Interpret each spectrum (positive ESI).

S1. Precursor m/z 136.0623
strong (>30%): 119.0354 [C5H3N4+ (loss of NH3)] 136.0623 [C5H6N5+ (precursor)]
medium (5-30%): 91.0535 92.0239 [C4H2N3+ (loss of CH4N2)] 109.0516 [C4H5N4+ (loss of HCN)] 110.0356 120.0371
Ion formula C5H6N5+; adduct and structure open. Class: Imidazopyrimidines. Estimated probability 1.00. RT = 0.3 min

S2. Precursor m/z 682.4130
strong (>30%): 155.0822 [C7H11N2O2+] 217.1180 [C9H17N2O4+] 226.1543 254.1503 [C12H20N3O3+] 284.1618 397.2455 470.2593 496.3128
medium (5-30%): 187.1077 [C8H15N2O3+] 466.3046
Likely formula C32H55N7O9 ([M+H]+, ion C32H56N7O9+). Estimated probability 0.92. RT = 3.3 min

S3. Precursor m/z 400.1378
strong (>30%): 107.0485 [C7H7O+] 165.0181 [C8H5O4+] 179.0327 285.0759 [C16H13O5+] 311.0925 [C18H15O5+ (loss of C3H7NO2)] 339.1212 [C20H19O5+ (loss of CH3NO2)] 354.1329 [C20H20NO5+ (loss of CH2O2)] 400.1384 [C21H22NO7+ (precursor)]
medium (5-30%): 218.0832 [C12H12NO3+] 356.1494 [C20H22NO5+ (loss of CO2)]
Likely formula C21H21NO7 ([M+H]+, ion C21H22NO7+). Estimated probability 0.92. RT = 3.5 min

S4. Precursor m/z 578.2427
strong (>30%): 309.2568 [C23H33+] 337.2510 [C24H33O+] 355.2613 [C24H35O2+] 480.2757
medium (5-30%): 215.1792 [C16H23+] 310.2592 356.2649 462.2685 481.2794 498.2860 [C26H44NO6S+ (loss of SO3)]
Likely formula C26H43NO9S2 ([M+H]+, ion C26H44NO9S2+). Class: Steroids and steroid derivatives. Estimated probability 0.91. RT = 4.1 min.
Structure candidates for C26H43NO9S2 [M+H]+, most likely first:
- 0.15 CC(CCC(=O)NCCS(=O)(=O)O)C1CCC2C3CCC4CC(OS(=O)(=O)O)CCC4(C)C3CC(=O)C12C (in silico)
- 0.85 not listed

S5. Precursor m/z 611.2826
strong (>30%): 365.1460
medium (5-30%): 321.1543 325.1543 343.1625 366.1477 488.2135 [C26H31N3NaO5+] 490.2259 [C29H32NO6+] 491.2371 [C32H31N2O3+] 611.2808
weak (<5%): 344.1673
Likely formula C33H40N4O6 ([M+Na]+, ion C33H40N4NaO6+). Class: Tetrapyrroles and derivatives. Estimated probability 0.93. RT = 4.1 min.
Structure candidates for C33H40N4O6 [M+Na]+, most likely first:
- 0.46 C=CC1=C(C)C(Cc2[nH]c(Cc3[nH]c(CC4NC(=O)C(C)=C4C=C)c(C)c3CCC(=O)O)c(CCC(=O)O)c2C)NC1=O
- 0.04 C=CC1=C(C)C(Cc2[nH]c(Cc3[nH]c(CC4NC(=O)C(C=C)=C4C)c(C)c3CCC(=O)O)c(CCC(=O)O)c2C)NC1=O (in silico)
- 0.50 not listed

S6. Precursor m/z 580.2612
strong (>30%): 339.2688 [C24H35O+] 464.2823 465.2867
medium (5-30%): 126.0226 [C2H8NO3S+] 161.1336 [C12H17+] 208.0626 215.1767 229.1954 [C17H25+] 321.2572 [C24H33+] 466.2794 [C25H40NO7+]
C26H45NO9S2, [M+H]+, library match (level 2). SMILES CC(CCC(=O)NCCS(=O)(=O)O)C1CCC2C3CCC4CC(OS(=O)(=O)O)CCC4(C)C3CC(O)C12C. RT = 4.3 min

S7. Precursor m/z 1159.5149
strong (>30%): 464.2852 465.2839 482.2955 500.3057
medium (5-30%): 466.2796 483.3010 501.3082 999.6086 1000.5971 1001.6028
Level 4: . RT = 4.4 min

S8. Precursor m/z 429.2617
strong (>30%): 429.2607 [C24H38NaO5+ (precursor)]
medium (5-30%): 133.1010 [C10H13+] 353.2473 354.2474 371.2578 426.2840 427.2173
weak (<5%): 85.0307 144.1018 427.2882
Ion formula C24H38NaO5+; adduct and structure open. Estimated probability 0.98. RT = 4.4 min

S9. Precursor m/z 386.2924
strong (>30%): 85.0292 [C4H5O2+] 353.2513 386.2925 [C21H40NO5+ (precursor)]
medium (5-30%): 107.0861 [C8H11+] 119.0858 [C9H11+] 133.1021 [C10H13+] 157.0516 163.1523 371.2580 384.2765
Level 3: CAR 14:1;O | C21H39NO5 | [M+H]+. RT = 4.7 min

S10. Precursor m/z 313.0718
strong (>30%): 180.0065 313.0742 [C17H13O6+ (precursor)]
medium (5-30%): 149.0598 [C9H9O2+] 181.0077 195.0313 198.0179 280.0360 298.0464
Likely formula C17H12O6 ([M+H]+, ion C17H13O6+). Estimated probability 0.99. RT = 4.8 min.
Structure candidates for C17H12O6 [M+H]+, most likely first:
- 0.49 Betavulgarin, COc1c2c(cc3occ(-c4ccccc4O)c(=O)c13)OCO2
- 0.51 not listed

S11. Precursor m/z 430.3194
strong (>30%): 430.3193 [C23H44NO6+ (precursor)]
medium (5-30%): 85.0290 [C4H5O2+] 109.1011 [C8H13+] 121.1023 [C9H13+] 135.1181 [C10H15+] 144.1042 191.1811 [C14H23+] 209.1911 [C14H25O+] 353.2350 [C20H33O5+ (loss of C3H11NO)] 428.3061
Ion formula C23H44NO6+; adduct and structure open. Estimated probability 0.95. RT = 5.0 min

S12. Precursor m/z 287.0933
strong (>30%): 109.0661 [C7H9O+] 121.0652 [C8H9O+] 123.0452 [C7H7O2+] 137.0612 [C8H9O2+] 151.0396 [C8H7O3+] 153.0202 179.0348 [C9H7O4+] 239.0725 [C15H11O3+ (loss of CH4O2)] 241.0881 [C15H13O3+ (loss of CH2O2)] 269.0817 [C16H13O4+ (loss of H2O)]
Likely formula C16H14O5 ([M+H]+, ion C16H15O5+). Estimated probability 0.97. RT = 5.1 min.
Structure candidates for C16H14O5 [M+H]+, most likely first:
- 0.47 2,3-dihydrobiochanin A, COc1ccc(C2COc3cc(O)cc(O)c3C2=O)cc1
- 0.53 not listed

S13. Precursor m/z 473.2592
strong (>30%): 357.2805 [C21H41O2S+] 358.2835
medium (5-30%): 149.1332 [C11H17+] 161.1337 [C12H17+] 163.1483 [C12H19+] 175.1497 [C13H19+] 195.1387 [C12H19O2+] 201.1653 [C15H21+] 275.2026 356.2688
Level 2: Ursodeoxycholic acid 3-sulfate | C24H40O7S | [M+H]+ | CC(CCC(=O)O)C1CCC2C3C(O)CC4CC(OS(=O)(=O)O)CCC4(C)C3CCC12C. Compound class: Lipids and lipid-like molecules > Steroids and steroid derivatives. RT = 5.2 min

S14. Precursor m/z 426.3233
strong (>30%): 355.2640 [C24H35O2+ (loss of H9NO3)] 356.2690
medium (5-30%): 85.0306 133.1015 [C10H13+] 147.1186 199.1502 [C15H19+] 213.1682 215.1810 [C16H23+] 245.1593 373.2758 [C24H37O3+ (loss of 2 H2O + NH3)]
Ion formula C24H44NO5+; adduct and structure open. Class: Steroids and steroid derivatives. Estimated probability 1.00. RT = 5.3 min

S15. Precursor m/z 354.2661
strong (>30%): 81.0712 [C6H9+] 95.0862 [C7H11+] 107.0867 [C8H11+] 109.1023 [C8H13+] 133.1017 [C10H13+] 135.1183 [C10H15+] 147.1172 [C11H15+] 151.1497 [C11H19+] 215.1804 354.2661 [C20H36NO4+ (precursor)]
Ion formula C20H36NO4+; adduct and structure open. Estimated probability 0.99. RT = 5.3 min

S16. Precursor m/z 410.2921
strong (>30%): 189.1651 [C14H21+] 410.2915 [C23H40NO5+ (precursor)]
medium (5-30%): 85.0292 [C4H5O2+] 107.0868 [C8H11+] 109.1026 [C8H13+] 119.0864 [C9H11+] 133.1022 [C10H13+] 144.1039 147.1172 [C11H15+] 355.2658
Ion formula C23H40NO5+; adduct and structure open. Estimated probability 0.98. RT = 5.4 min

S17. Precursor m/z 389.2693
strong (>30%): 147.1179 [C11H15+] 161.1330 [C12H17+] 201.1651 [C15H21+] 215.1799 [C16H23+] 309.2589 [C23H33+ (loss of CH4O4)] 327.2699 [C23H35O+ (loss of CH2O3)] 337.2548 355.2652
medium (5-30%): 145.1017 [C11H13+] 199.1491 [C15H19+]
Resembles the [M+H-H2O]+ spectrum of 12-Ketolithocholic acid (CC(CCC(=O)O)C1CCC2C3CCC4CC(O)CCC4(C)C3CC(=O)C12C, m/z 373.2737); the precursor differs by +O. That gives C24H37O4+. Suggests an extra oxygen (hydroxylated or oxidized form). The scaffold is a hypothesis. RT = 5.4 min

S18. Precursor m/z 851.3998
strong (>30%): 437.1943
medium (5-30%): 127.0403 [C6H7O3+] 187.0624 247.0819 [C10H15O7+] 355.2630 438.1983 439.1967
weak (<5%): 109.0288 [C6H5O2+] 169.0490
Ion formula C48H60NaO12+; adduct and structure open. Class: Steroids and steroid derivatives. Estimated probability 0.90. RT = 5.8 min

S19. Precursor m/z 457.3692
strong (>30%): 119.0867 [C9H11+] 133.1018 [C10H13+] 145.1023 [C11H13+] 147.1178 [C11H15+] 159.1174 [C12H15+] 161.1333 [C12H17+] 175.1491 [C13H19+] 189.1650 [C14H21+] 201.1644 [C15H21+] 215.1805 [C16H23+]
Likely formula C30H48O3 ([M+H]+, ion C30H49O3+). Class: Prenol lipids. Estimated probability 0.74. RT = 5.9 min

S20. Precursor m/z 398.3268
strong (>30%): 85.0284 [C4H5O2+] 398.3281 [C23H44NO4+ (precursor)]
medium (5-30%): 115.9586 129.0794 135.1162 [C10H15+] 149.1334 [C11H17+] 161.1350 237.2208 [C16H29O+] 339.2526 [C20H35O4+ (loss of C3H9N)] 379.3124
Ion formula C23H44NO4+; adduct and structure open. Class: Fatty Acyls. Estimated probability 1.00. RT = 6.3 min

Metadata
Sample origin: Acinonyx jubatus
Instrument: maXis
Health: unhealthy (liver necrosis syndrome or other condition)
Material: feces
Treatment: Special Beef diet
Data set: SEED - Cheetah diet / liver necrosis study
